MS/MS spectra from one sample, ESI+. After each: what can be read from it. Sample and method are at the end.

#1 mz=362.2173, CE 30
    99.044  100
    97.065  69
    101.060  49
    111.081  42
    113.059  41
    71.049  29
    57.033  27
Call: The ion is C17H32NO7+. tR 2.8 min.
Peak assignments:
  m/z 113.059 C6H9O2+
  m/z 111.081 C7H11O+
  m/z 101.060 C5H9O2+
  m/z 99.044 C5H7O2+
  m/z 97.065 C6H9O+
  m/z 71.049 C4H7O+
  m/z 57.033 C3H5O+

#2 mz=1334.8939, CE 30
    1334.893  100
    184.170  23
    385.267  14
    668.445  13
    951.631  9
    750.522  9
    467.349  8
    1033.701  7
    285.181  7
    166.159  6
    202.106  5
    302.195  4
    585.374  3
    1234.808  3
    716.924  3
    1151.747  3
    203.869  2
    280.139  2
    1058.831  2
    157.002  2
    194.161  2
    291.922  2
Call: Unknown. tR 2.8 min.

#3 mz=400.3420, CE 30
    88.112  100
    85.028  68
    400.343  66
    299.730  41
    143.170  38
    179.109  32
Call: The ion is C23H46NO4+. Likely class: Fatty Acyls. tR 2.8 min.
Peak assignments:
  m/z 400.343 C23H46NO4+ (precursor)
  m/z 88.112 C5H14N+
  m/z 85.028 C4H5O2+

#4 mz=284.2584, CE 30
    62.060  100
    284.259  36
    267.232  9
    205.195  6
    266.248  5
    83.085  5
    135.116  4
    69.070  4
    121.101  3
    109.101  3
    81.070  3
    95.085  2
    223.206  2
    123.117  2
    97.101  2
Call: Level 3: NAE 15:1 | C17H33NO2 | [M+H]+. tR 2.8 min.
Peak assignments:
  m/z 284.259 C17H34NO2+ (precursor)
  m/z 267.232 C17H31O2+
  m/z 205.195 C15H25+
  m/z 135.116 C10H15+
  m/z 83.085 C6H11+
  m/z 62.060 C2H8NO+

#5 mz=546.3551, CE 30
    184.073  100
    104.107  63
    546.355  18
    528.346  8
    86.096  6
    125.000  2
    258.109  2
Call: Lipid: LPC 20:3 (C28H52NO7P, [M+H]+). tR 2.8 min.
Peak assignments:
  m/z 546.355 C28H53NO7P+ (precursor)
  m/z 528.346 C28H51NO6P+
  m/z 184.073 C5H15NO4P+
  m/z 104.107 C5H14NO+
  m/z 86.096 C5H12N+

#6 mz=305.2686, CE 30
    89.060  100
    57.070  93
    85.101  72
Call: C17H37O4+; most likely C17H36O4 as [M+H]+. No structure assigned. Likely class: Organooxygen compounds. tR 2.8 min.
Peak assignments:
  m/z 85.101 C6H13+
  m/z 57.070 C4H9+
Ranked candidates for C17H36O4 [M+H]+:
  2-[2-(2-undecoxyethoxy)ethoxy]ethanol, CCCCCCCCCCCOCCOCCOCCO (49%)
  something else (51%)

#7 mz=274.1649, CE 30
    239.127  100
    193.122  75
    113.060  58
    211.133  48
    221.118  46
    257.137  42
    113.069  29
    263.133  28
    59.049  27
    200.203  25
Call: C13H24NO5+; most likely C13H20O5 as [M+NH4]+. No structure assigned. tR 2.8 min.
Peak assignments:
  m/z 239.127 C13H19O4+
  m/z 221.118 C13H17O3+
  m/z 211.133 C12H19O3+
  m/z 193.122 C12H17O2+
  m/z 113.060 C6H9O2+
  m/z 59.049 C3H7O+

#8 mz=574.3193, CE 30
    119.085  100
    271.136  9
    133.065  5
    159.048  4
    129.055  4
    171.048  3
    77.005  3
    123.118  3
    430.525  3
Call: No annotation. tR 2.8 min.

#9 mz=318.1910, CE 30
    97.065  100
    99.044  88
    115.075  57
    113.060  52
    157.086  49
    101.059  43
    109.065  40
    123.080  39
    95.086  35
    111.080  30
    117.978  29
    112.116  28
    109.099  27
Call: C15H28NO6+; most likely C15H24O6 as [M+NH4]+. No structure assigned. tR 2.8 min.
Peak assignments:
  m/z 157.086 C8H13O3+
  m/z 123.080 C8H11O+
  m/z 115.075 C6H11O2+
  m/z 113.060 C6H9O2+
  m/z 111.080 C7H11O+
  m/z 109.065 C7H9O+
  m/z 101.059 C5H9O2+
  m/z 99.044 C5H7O2+
  m/z 97.065 C6H9O+
  m/z 95.086 C7H11+

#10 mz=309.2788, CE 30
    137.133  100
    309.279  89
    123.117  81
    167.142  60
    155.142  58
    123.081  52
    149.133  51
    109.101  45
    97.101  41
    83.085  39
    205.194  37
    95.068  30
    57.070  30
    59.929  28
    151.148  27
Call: The ion is C20H37O2+. tR 2.8 min.
Peak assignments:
  m/z 309.279 C20H37O2+ (precursor)
  m/z 205.194 C15H25+
  m/z 167.142 C11H19O+
  m/z 155.142 C10H19O+
  m/z 151.148 C11H19+
  m/z 149.133 C11H17+
  m/z 137.133 C10H17+
  m/z 123.117 C9H15+
  m/z 123.081 C8H11O+
  m/z 109.101 C8H13+
  m/z 97.101 C7H13+
  m/z 83.085 C6H11+
  m/z 57.070 C4H9+

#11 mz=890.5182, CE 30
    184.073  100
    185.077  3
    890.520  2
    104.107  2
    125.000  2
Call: Not annotated. tR 2.8 min.

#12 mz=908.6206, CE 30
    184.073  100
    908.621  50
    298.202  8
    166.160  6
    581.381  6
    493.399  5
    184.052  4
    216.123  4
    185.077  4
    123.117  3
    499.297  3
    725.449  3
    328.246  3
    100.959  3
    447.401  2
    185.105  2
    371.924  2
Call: Not annotated. tR 2.8 min.

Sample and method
Acquired on: Thermo Orbitrap ID-X Tribrid
This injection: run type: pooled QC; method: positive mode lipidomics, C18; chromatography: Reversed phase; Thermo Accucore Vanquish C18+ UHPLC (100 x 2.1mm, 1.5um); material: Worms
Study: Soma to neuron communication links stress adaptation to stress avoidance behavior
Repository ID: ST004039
